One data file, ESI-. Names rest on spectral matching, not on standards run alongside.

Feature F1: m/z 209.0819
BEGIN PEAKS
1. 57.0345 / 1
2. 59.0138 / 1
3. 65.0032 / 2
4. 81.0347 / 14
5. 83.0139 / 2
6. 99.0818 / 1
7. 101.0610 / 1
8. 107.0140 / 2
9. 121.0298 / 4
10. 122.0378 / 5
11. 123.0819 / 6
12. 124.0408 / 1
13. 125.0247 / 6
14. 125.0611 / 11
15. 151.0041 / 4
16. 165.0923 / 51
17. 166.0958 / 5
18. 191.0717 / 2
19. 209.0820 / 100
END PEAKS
Composition C11H13O4-; not identified further. (p = 1.00). Collision energy 27.5.
Assigned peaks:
m/z 209.0820 C11H13O4- precursor
m/z 165.0923 C10H13O2- loss of CO2
m/z 125.0611 C7H9O2- loss of C4H4O2
m/z 125.0247 C6H5O3- loss of C5H8O
m/z 123.0819 C8H11O- loss of C3H2O3
m/z 121.0298 C7H5O2- loss of C4H8O2
m/z 83.0139 C4H3O2-
m/z 81.0347 C5H5O-
m/z 65.0032 C4HO-

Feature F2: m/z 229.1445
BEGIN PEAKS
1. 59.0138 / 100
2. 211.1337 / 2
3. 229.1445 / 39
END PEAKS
Composition C12H21O4-; not identified further. (p = 0.99). Collision energy 27.5.
Assigned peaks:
m/z 229.1445 C12H21O4- precursor
m/z 59.0138 C2H3O2-

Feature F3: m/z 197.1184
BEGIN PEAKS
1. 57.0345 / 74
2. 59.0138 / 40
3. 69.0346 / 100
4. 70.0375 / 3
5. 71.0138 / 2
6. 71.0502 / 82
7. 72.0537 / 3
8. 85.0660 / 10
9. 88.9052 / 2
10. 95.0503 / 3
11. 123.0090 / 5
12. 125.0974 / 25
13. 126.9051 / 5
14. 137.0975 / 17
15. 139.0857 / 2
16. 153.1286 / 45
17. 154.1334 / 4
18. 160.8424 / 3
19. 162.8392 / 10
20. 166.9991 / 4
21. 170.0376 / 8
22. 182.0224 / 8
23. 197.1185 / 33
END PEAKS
Composition C11H17O3-; not identified further. (p = 1.00). Collision energy 27.5.
Assigned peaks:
m/z 197.1185 C11H17O3- precursor
m/z 153.1286 C10H17O- loss of CO2
m/z 137.0975 C9H13O- loss of C2H4O2
m/z 125.0974 C8H13O- loss of C3H4O2
m/z 85.0660 C5H9O-
m/z 71.0502 C4H7O-
m/z 69.0346 C4H5O-
m/z 59.0138 C2H3O2-
m/z 57.0345 C3H5O-

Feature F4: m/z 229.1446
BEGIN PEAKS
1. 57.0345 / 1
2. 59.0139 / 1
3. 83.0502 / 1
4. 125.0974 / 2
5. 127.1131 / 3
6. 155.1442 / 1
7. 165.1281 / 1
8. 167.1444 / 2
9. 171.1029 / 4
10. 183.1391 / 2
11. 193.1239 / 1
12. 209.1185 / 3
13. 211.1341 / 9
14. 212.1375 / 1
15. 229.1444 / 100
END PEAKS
Composition C12H21O4-; not identified further. (p = 1.00). Collision energy 27.5.
Assigned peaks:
m/z 229.1444 C12H21O4- precursor
m/z 211.1341 C12H19O3- loss of H2O
m/z 193.1239 C12H17O2- loss of 2 H2O
m/z 183.1391 C11H19O2- loss of CH2O2
m/z 171.1029 C9H15O3- loss of C3H6O
m/z 167.1444 C11H19O- loss of CH2O3
m/z 165.1281 C11H17O- loss of CH2O2 + H2O
m/z 155.1442 C10H19O- loss of C2H2O3
m/z 127.1131 C8H15O-
m/z 125.0974 C8H13O-
m/z 83.0502 C5H7O-
m/z 59.0139 C2H3O2-
m/z 57.0345 C3H5O-

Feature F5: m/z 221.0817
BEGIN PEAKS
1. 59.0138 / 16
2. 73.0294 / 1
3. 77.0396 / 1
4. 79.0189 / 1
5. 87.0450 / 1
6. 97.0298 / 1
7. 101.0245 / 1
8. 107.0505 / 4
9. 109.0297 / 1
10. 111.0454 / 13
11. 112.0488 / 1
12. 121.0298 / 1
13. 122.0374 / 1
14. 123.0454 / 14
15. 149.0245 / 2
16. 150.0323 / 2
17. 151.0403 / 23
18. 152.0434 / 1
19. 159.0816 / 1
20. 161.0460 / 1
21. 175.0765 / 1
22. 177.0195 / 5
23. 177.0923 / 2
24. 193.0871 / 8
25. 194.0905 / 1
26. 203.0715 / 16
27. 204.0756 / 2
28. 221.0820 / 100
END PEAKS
Composition C12H13O4-; not identified further. (p = 1.00). Collision energy 27.5.
Assigned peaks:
m/z 221.0820 C12H13O4- precursor
m/z 203.0715 C12H11O3- loss of H2O
m/z 193.0871 C11H13O3- loss of CO
m/z 177.0923 C11H13O2- loss of CO2
m/z 177.0195 C9H5O4- loss of C3H8
m/z 175.0765 C11H11O2- loss of CH2O2
m/z 151.0403 C8H7O3- loss of C4H6O
m/z 149.0245 C8H5O3- loss of C4H8O
m/z 123.0454 C7H7O2- loss of C5H6O2
m/z 111.0454 C6H7O2-
m/z 107.0505 C7H7O-
m/z 79.0189 C5H3O-
m/z 77.0396 C6H5-
m/z 59.0138 C2H3O2-

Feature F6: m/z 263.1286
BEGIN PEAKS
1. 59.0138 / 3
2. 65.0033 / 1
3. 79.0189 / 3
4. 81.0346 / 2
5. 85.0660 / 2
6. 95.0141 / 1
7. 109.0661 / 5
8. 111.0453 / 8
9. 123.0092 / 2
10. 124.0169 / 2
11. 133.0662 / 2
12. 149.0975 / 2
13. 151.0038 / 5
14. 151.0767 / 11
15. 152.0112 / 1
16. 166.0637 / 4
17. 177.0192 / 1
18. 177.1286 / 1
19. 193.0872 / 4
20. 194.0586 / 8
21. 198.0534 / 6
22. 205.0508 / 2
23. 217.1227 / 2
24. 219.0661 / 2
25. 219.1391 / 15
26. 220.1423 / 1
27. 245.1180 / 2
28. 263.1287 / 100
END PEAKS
Composition C15H19O4-; not identified further. (p = 1.00). Collision energy 27.5.
Assigned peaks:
m/z 263.1287 C15H19O4- precursor
m/z 245.1180 C15H17O3- loss of H2O
m/z 219.1391 C14H19O2- loss of CO2
m/z 219.0661 C12H11O4- loss of C3H8
m/z 217.1227 C14H17O2- loss of CH2O2
m/z 205.0508 C11H9O4- loss of C4H10
m/z 194.0586 C10H10O4-•
m/z 193.0872 C11H13O3- loss of C4H6O
m/z 177.1286 C12H17O- loss of C3H2O3
m/z 177.0192 C9H5O4- loss of C6H14
m/z 166.0637 C9H10O3-•
m/z 151.0767 C9H11O2-
m/z 149.0975 C10H13O-
m/z 133.0662 C9H9O-
m/z 124.0169 C6H4O3-•
m/z 111.0453 C6H7O2-
m/z 109.0661 C7H9O-
m/z 95.0141 C5H3O2-
m/z 85.0660 C5H9O-
m/z 81.0346 C5H5O-
m/z 79.0189 C5H3O-
m/z 65.0033 C4HO-
m/z 59.0138 C2H3O2-

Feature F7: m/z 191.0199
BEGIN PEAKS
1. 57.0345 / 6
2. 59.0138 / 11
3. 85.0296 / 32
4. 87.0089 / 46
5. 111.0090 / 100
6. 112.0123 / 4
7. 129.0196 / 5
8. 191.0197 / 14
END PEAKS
C6H8O7, seen as [M-H]-. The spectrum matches Citric acid, O=C(O)CC(O)(CC(=O)O)C(=O)O (MSI level 2). Regioisomers cannot be ruled out by MS2. Collision energy 27.5.
Assigned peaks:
m/z 191.0197 C6H7O7- precursor
m/z 129.0196 C5H5O4- loss of CH2O3
m/z 111.0090 C5H3O3- loss of CH4O4
m/z 87.0089 C3H3O3-
m/z 85.0296 C4H5O2-
m/z 57.0345 C3H5O-

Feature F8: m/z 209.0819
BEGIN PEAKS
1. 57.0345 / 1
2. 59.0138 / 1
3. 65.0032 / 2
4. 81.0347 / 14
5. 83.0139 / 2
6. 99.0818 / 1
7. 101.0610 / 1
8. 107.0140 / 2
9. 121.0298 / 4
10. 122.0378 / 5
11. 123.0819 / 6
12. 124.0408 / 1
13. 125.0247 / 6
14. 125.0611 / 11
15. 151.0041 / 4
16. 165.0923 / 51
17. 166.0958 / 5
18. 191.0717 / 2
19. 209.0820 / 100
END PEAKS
Composition C11H13O4-; not identified further. Likely class: Organooxygen compounds. (p = 1.00). Collision energy 27.5.
Assigned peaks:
m/z 209.0820 C11H13O4- precursor
m/z 165.0923 C10H13O2- loss of CO2
m/z 125.0611 C7H9O2- loss of C4H4O2
m/z 125.0247 C6H5O3- loss of C5H8O
m/z 123.0819 C8H11O- loss of C3H2O3
m/z 121.0298 C7H5O2- loss of C4H8O2
m/z 83.0139 C4H3O2-
m/z 81.0347 C5H5O-
m/z 65.0032 C4HO-

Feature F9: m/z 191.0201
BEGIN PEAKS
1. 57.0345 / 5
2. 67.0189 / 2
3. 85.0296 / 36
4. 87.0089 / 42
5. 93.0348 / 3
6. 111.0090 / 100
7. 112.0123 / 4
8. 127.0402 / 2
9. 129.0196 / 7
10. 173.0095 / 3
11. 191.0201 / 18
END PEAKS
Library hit: Citric acid; C6H8O7; [M-H]-; O=C(O)CC(O)(CC(=O)O)C(=O)O. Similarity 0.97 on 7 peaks. Collision energy 27.5.
Assigned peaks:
m/z 191.0201 C6H7O7- precursor
m/z 173.0095 C6H5O6- loss of H2O
m/z 129.0196 C5H5O4- loss of CH2O3
m/z 111.0090 C5H3O3- loss of CH4O4
m/z 87.0089 C3H3O3-
m/z 85.0296 C4H5O2-
m/z 57.0345 C3H5O-

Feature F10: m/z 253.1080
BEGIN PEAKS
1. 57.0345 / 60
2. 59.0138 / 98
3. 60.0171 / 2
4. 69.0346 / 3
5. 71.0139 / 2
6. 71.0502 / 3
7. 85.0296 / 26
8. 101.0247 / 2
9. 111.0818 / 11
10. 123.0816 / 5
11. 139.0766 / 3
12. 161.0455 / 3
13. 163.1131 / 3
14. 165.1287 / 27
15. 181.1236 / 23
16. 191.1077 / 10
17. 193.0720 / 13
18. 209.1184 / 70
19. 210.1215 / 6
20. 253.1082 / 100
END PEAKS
Composition C13H17O5-; not identified further. (p = 1.00). Collision energy 27.5.
Assigned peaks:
m/z 253.1082 C13H17O5- precursor
m/z 209.1184 C12H17O3- loss of CO2
m/z 191.1077 C12H15O2- loss of CH2O3
m/z 181.1236 C11H17O2- loss of C2O3
m/z 165.1287 C11H17O- loss of C2O4
m/z 123.0816 C8H11O-
m/z 111.0818 C7H11O-
m/z 85.0296 C4H5O2-
m/z 59.0138 C2H3O2-
m/z 57.0345 C3H5O-

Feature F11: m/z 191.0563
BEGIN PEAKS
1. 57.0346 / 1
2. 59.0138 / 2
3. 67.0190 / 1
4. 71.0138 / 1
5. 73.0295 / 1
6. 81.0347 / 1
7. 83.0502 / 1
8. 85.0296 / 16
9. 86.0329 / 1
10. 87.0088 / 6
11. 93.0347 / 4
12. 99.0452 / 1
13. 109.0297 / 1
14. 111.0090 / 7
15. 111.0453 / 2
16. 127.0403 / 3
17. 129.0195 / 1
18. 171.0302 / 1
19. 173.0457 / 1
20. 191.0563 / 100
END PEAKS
Neutral formula C7H12O6 ([M-H]-); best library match Quinic acid, SMILES O=C(O)C1(O)CC(O)C(O)C(O)C1. Isomers are not excluded. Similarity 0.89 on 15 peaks. Collision energy 27.5.
Assigned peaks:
m/z 191.0563 C7H11O6- precursor
m/z 173.0457 C7H9O5- loss of H2O
m/z 127.0403 C6H7O3- loss of CH2O2 + H2O
m/z 111.0453 C6H7O2- loss of CH4O4
m/z 109.0297 C6H5O2- loss of CH6O4
m/z 99.0452 C5H7O2- loss of C2H4O4
m/z 93.0347 C6H5O- loss of CH6O5
m/z 87.0088 C3H3O3-
m/z 85.0296 C4H5O2-
m/z 83.0502 C5H7O-
m/z 81.0347 C5H5O-
m/z 73.0295 C3H5O2-
m/z 71.0138 C3H3O2-
m/z 67.0190 C4H3O-
m/z 59.0138 C2H3O2- acetate or sugar cross-ring ion

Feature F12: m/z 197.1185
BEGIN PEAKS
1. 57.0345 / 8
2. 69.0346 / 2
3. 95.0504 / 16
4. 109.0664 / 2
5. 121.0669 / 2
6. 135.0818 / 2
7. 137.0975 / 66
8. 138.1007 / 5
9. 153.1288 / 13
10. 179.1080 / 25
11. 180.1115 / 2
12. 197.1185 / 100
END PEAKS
Composition C11H17O3-; not identified further. (p = 1.00). Collision energy 27.5.
Assigned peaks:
m/z 197.1185 C11H17O3- precursor
m/z 179.1080 C11H15O2- loss of H2O
m/z 153.1288 C10H17O- loss of CO2
m/z 137.0975 C9H13O- loss of C2H4O2
m/z 95.0504 C6H7O-
m/z 57.0345 C3H5O-

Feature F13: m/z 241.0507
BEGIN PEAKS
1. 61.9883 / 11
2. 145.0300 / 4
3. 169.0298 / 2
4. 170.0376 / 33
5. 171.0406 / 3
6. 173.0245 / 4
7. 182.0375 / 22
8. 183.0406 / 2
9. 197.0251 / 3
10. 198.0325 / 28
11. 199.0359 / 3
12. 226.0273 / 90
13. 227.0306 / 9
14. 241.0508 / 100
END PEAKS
Composition C14H9O4-; not identified further. (p = 1.00). Collision energy 27.5.
Assigned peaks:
m/z 241.0508 C14H9O4- precursor
m/z 170.0376 C11H6O2-•
m/z 145.0300 C9H5O2- loss of C5H4O2

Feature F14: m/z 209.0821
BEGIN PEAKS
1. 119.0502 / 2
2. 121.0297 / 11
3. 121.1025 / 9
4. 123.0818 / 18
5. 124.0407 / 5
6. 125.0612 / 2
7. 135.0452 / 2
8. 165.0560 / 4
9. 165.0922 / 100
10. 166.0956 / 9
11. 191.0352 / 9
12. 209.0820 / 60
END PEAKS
Composition C11H13O4-; not identified further. Likely class: Organooxygen compounds. (p = 1.00). Collision energy 27.5.
Assigned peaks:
m/z 209.0820 C11H13O4- precursor
m/z 165.0922 C10H13O2- loss of CO2
m/z 123.0818 C8H11O- loss of C3H2O3
m/z 121.1025 C9H13- loss of C2O4
m/z 121.0297 C7H5O2- loss of C4H8O2

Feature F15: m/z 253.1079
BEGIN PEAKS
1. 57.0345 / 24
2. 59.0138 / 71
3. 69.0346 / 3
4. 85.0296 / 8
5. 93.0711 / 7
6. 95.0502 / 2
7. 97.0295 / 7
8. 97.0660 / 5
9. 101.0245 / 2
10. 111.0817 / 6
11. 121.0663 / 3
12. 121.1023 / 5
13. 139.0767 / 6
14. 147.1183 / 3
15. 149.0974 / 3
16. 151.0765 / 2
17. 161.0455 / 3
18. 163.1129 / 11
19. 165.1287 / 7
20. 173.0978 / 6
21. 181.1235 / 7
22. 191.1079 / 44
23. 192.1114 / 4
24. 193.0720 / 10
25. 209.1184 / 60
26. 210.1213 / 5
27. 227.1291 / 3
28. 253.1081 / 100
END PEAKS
Composition C13H17O5-; not identified further. (p = 1.00). Collision energy 27.5.
Assigned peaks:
m/z 253.1081 C13H17O5- precursor
m/z 209.1184 C12H17O3- loss of CO2
m/z 191.1079 C12H15O2- loss of CH2O3
m/z 181.1235 C11H17O2- loss of C2O3
m/z 173.0978 C12H13O- loss of CH4O4
m/z 165.1287 C11H17O- loss of C2O4
m/z 163.1129 C11H15O- loss of C2H2O4
m/z 147.1183 C11H15-
m/z 139.0767 C8H11O2-
m/z 121.1023 C9H13-
m/z 111.0817 C7H11O-
m/z 97.0660 C6H9O-
m/z 97.0295 C5H5O2-
m/z 93.0711 C7H9-
m/z 85.0296 C4H5O2-
m/z 59.0138 C2H3O2-
m/z 57.0345 C3H5O-

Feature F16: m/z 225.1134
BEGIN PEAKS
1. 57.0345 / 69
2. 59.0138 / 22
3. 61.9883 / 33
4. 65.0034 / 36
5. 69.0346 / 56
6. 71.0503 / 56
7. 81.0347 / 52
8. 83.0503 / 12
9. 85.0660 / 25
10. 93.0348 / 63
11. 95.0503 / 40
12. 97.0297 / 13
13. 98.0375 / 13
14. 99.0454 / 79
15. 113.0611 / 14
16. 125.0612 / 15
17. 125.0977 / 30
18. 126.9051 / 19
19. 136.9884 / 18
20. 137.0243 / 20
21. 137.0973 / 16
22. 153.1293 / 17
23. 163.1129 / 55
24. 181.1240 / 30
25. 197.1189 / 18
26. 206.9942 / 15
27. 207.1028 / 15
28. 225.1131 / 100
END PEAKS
Composition C12H17O4-; not identified further. (p = 1.00). Collision energy 27.5.
Assigned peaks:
m/z 225.1131 C12H17O4- precursor
m/z 207.1028 C12H15O3- loss of H2O
m/z 197.1189 C11H17O3- loss of CO
m/z 181.1240 C11H17O2- loss of CO2
m/z 163.1129 C11H15O- loss of CH2O3
m/z 153.1293 C10H17O- loss of C2O3
m/z 137.0973 C9H13O- loss of C3H4O3
m/z 137.0243 C7H5O3- loss of C5H12O
m/z 125.0977 C8H13O-
m/z 125.0612 C7H9O2-
m/z 113.0611 C6H9O2-
m/z 99.0454 C5H7O2-
m/z 97.0297 C5H5O2-
m/z 95.0503 C6H7O-
m/z 93.0348 C6H5O-
m/z 85.0660 C5H9O-
m/z 83.0503 C5H7O-
m/z 81.0347 C5H5O-
m/z 71.0503 C4H7O-
m/z 69.0346 C4H5O-
m/z 65.0034 C4HO-
m/z 59.0138 C2H3O2-
m/z 57.0345 C3H5O-

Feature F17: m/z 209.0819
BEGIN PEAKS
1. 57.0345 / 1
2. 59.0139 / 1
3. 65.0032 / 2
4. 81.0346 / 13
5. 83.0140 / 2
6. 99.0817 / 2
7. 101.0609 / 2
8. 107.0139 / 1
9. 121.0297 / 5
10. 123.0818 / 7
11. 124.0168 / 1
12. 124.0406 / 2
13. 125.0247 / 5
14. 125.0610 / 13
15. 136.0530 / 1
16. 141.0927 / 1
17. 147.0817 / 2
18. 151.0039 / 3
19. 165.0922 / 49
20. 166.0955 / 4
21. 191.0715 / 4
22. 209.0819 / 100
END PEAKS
Composition C11H13O4-; not identified further. (p = 1.00). Collision energy 27.5.
Assigned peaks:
m/z 209.0819 C11H13O4- precursor
m/z 191.0715 C11H11O3- loss of H2O
m/z 165.0922 C10H13O2- loss of CO2
m/z 147.0817 C10H11O- loss of CH2O3
m/z 125.0610 C7H9O2- loss of C4H4O2
m/z 125.0247 C6H5O3- loss of C5H8O
m/z 123.0818 C8H11O- loss of C3H2O3
m/z 121.0297 C7H5O2- loss of C4H8O2
m/z 83.0140 C4H3O2-
m/z 81.0346 C5H5O-
m/z 65.0032 C4HO-

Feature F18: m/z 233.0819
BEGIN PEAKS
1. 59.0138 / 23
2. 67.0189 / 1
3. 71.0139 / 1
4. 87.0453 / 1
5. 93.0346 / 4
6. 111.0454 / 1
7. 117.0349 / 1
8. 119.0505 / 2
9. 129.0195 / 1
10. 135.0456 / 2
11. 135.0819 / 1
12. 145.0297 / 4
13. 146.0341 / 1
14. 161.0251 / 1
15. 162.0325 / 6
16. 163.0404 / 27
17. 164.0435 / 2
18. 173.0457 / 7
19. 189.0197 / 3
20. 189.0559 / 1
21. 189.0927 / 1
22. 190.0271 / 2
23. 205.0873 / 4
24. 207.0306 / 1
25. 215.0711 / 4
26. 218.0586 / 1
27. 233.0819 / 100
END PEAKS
Composition C13H13O4-; not identified further. (p = 1.00). Collision energy 27.5.
Assigned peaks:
m/z 233.0819 C13H13O4- precursor
m/z 215.0711 C13H11O3- loss of H2O
m/z 205.0873 C12H13O3- loss of CO
m/z 163.0404 C9H7O3- loss of C4H6O
m/z 162.0325 C9H6O3-•
m/z 145.0297 C9H5O2- loss of C4H8O2
m/z 135.0819 C9H11O- loss of C4H2O3
m/z 135.0456 C8H7O2- loss of C5H6O2
m/z 119.0505 C8H7O-
m/z 117.0349 C8H5O-
m/z 111.0454 C6H7O2-
m/z 93.0346 C6H5O-
m/z 59.0138 C2H3O2-

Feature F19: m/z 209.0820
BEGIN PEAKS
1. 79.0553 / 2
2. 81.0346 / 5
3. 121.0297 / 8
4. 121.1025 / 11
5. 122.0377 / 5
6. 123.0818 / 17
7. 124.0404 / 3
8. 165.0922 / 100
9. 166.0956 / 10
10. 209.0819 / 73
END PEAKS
Composition C11H13O4-; not identified further. (p = 1.00). Collision energy 27.5.
Assigned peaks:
m/z 209.0819 C11H13O4- precursor
m/z 165.0922 C10H13O2- loss of CO2
m/z 123.0818 C8H11O- loss of C3H2O3
m/z 121.1025 C9H13- loss of C2O4
m/z 121.0297 C7H5O2- loss of C4H8O2
m/z 81.0346 C5H5O-

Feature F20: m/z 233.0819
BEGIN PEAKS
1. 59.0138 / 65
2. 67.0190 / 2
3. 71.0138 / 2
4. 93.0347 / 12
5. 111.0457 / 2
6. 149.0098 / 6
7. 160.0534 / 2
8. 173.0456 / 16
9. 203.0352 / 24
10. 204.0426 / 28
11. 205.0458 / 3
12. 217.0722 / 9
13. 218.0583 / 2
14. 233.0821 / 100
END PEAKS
Composition C13H13O4-; not identified further. (p = 1.00). Collision energy 27.5.
Assigned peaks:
m/z 233.0821 C13H13O4- precursor
m/z 204.0426 C11H8O4-•
m/z 203.0352 C11H7O4- loss of C2H6
m/z 93.0347 C6H5O-
m/z 59.0138 C2H3O2-

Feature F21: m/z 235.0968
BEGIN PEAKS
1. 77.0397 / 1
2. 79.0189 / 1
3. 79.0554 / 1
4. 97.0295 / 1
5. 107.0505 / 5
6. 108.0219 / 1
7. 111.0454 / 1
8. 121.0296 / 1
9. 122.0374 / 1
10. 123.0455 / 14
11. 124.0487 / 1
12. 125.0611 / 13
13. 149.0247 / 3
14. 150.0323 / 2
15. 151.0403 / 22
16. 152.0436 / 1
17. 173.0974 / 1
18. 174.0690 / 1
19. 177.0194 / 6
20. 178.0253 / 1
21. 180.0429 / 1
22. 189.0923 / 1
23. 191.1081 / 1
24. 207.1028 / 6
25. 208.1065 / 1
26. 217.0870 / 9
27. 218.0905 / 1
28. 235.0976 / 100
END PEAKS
Composition C13H15O4-; not identified further. (p = 0.99). Collision energy 27.5.
Assigned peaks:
m/z 235.0976 C13H15O4- precursor
m/z 217.0870 C13H13O3- loss of H2O
m/z 207.1028 C12H15O3- loss of CO
m/z 191.1081 C12H15O2- loss of CO2
m/z 189.0923 C12H13O2- loss of CH2O2
m/z 177.0194 C9H5O4- loss of C4H10
m/z 173.0974 C12H13O- loss of CH2O3
m/z 151.0403 C8H7O3- loss of C5H8O
m/z 149.0247 C8H5O3- loss of C5H10O
m/z 125.0611 C7H9O2-
m/z 123.0455 C7H7O2-
m/z 107.0505 C7H7O-
m/z 79.0554 C6H7-
m/z 79.0189 C5H3O-

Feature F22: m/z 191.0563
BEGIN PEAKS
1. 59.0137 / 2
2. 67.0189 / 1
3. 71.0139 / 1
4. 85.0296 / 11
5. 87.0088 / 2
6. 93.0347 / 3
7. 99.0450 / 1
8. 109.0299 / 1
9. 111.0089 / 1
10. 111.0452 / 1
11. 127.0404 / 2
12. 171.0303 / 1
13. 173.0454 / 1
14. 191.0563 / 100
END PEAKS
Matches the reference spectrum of Quinic acid. Formula C7H12O6, ion [M-H]-, structure O=C(O)C1(O)CC(O)C(O)C(O)C1. Stereochemistry is not determined. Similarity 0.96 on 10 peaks. Collision energy 27.5.
Assigned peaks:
m/z 191.0563 C7H11O6- precursor
m/z 173.0454 C7H9O5- loss of H2O
m/z 127.0404 C6H7O3- loss of CH2O2 + H2O
m/z 111.0452 C6H7O2- loss of CH4O4
m/z 109.0299 C6H5O2- loss of CH6O4
m/z 93.0347 C6H5O- loss of CH6O5
m/z 87.0088 C3H3O3-
m/z 85.0296 C4H5O2-
m/z 71.0139 C3H3O2-
m/z 59.0137 C2H3O2- acetate or sugar cross-ring ion

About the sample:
Organism listed for the study: Hypericum longistylum
Acquired on: Q Exactive
Dataset: Reference metabolome of Hypericum longistylum, several tissues, redundant spectra removed
